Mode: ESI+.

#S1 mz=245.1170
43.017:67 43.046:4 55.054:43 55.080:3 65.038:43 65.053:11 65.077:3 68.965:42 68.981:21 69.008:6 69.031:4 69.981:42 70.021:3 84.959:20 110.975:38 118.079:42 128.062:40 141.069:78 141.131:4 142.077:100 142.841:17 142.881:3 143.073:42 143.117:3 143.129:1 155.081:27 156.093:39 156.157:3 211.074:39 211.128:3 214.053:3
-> The ion is C15H17O3+. Retention 41 s.
Assigned peaks: 43.017 C2H3O+; 55.054 C4H7+; 65.038 C5H5+; 128.062 C10H8+•; 141.069 C11H9+; 142.077 C11H10+•; 156.093 C12H12+•; 211.074 C14H11O2+

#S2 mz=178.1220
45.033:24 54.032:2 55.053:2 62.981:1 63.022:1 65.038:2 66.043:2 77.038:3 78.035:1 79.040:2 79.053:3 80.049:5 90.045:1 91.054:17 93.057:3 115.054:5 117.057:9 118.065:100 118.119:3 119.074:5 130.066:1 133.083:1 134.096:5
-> The ion is C11H16NO+. Retention 34 s.
Assigned peaks: 45.033 C2H5O+; 80.049 C5H6N+; 91.054 C7H7+; 115.054 C9H7+; 118.065 C8H8N+; 134.096 C9H12N+

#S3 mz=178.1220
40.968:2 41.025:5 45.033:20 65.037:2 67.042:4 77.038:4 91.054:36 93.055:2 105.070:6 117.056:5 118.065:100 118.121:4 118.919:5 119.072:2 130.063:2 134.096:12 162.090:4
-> The ion is C11H16NO+. Retention 37 s.
Assigned peaks: 45.033 C2H5O+; 77.038 C6H5+; 91.054 C7H7+; 105.070 C8H9+; 118.065 C8H8N+; 134.096 C9H12N+; 162.090 C10H12NO+

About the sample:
Species: Thapsia garganica
Preparation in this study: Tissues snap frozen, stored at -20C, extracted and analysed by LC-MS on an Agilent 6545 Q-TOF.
Title: Thapsia Chemical Defense
Tags: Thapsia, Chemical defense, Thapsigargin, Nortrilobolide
